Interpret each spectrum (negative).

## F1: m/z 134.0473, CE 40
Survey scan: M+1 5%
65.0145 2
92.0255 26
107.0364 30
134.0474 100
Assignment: Adenine, Nc1nc[nH]c2ncnc1-2; C5H5N5, [M-H]-. No standard was run. RT = 121 s.
Peaks: 134.0474 C5H4N5- precursor | 107.0364 C4H3N4- loss of HCN | 92.0255 C4H2N3- loss of CH2N2 | 65.0145 C3HN2- loss of C2H3N3
Structure candidates for C5H5N5 [M-H]-, most likely first: Adenine, Nc1nc[nH]c2ncnc1-2 95% | not listed 5%

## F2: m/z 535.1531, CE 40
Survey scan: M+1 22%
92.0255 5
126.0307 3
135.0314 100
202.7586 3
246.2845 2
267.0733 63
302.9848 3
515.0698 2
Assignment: Ion formula C20H23N8O10-; adduct and structure open. RT = 120 s.
Peaks: 135.0314 C5H3N4O- | 92.0255 C4H2N3-

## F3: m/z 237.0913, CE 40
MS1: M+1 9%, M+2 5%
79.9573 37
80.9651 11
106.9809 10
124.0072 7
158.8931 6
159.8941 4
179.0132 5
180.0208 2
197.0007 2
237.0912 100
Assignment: C8H17N2O4S-; most likely C8H18N2O4S as [M-H]-. No structure assigned. RT = 142 s.
Peaks: 237.0912 C8H17N2O4S- precursor | 179.0132 C4H7N2O4S- loss of C4H10 | 124.0072 C2H6NO3S- loss of C6H11NO | 106.9809 C2H3O3S- loss of C6H14N2O | 80.9651 HO3S- loss of C8H16N2O

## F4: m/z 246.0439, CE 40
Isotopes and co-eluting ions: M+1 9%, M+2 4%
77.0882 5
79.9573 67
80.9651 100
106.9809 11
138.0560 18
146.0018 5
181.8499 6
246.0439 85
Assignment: C9H12NO5S-; most likely C9H13NO5S as [M-H]-. No structure assigned. RT = 141 s.
Peaks: 246.0439 C9H12NO5S- precursor | 138.0560 C7H8NO2- loss of C2H4O3S | 106.9809 C2H3O3S- loss of C7H9NO2 | 80.9651 HO3S- loss of C9H11NO2
Structure candidates for C9H13NO5S [M-H]-, most likely first: O=C1CCCC(O)=C1C=NCCS(=O)(=O)O 5% | O=C(CCc1ccco1)NCCS(=O)(=O)O (in silico) 4% | O=C1CCCC(=O)C1C=NCCS(=O)(=O)O 4% | not listed 87%

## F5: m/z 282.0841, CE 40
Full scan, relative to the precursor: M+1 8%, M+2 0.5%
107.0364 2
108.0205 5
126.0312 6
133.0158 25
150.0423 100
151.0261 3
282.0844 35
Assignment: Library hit: Guanosine; C10H13N5O5; [M-H]-; Nc1nc2c(ncn2C2OC(CO)C(O)C2O)c(=O)[nH]1. RT = 130 s.
Peaks: 282.0844 C10H12N5O5- precursor | 150.0423 C5H4N5O- (*n1cnc2c(=O)[nH]c(N)nc21) | 126.0312 C4H4N3O2- loss of C6H8N2O3 | 108.0205 C4H2N3O- loss of C6H10N2O4 | 107.0364 C4H3N4- loss of C6H9NO5

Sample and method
Organism: Homo sapiens
Acquired on: Thermo Q Exactive HF-X Orbitrap
Method: reversed phase C18, negative mode
Treatment: beta-glucan plus physiologic carbon sources
Material: monocytes (cultured cells)
Sample: sample source: Cultured cells
Title: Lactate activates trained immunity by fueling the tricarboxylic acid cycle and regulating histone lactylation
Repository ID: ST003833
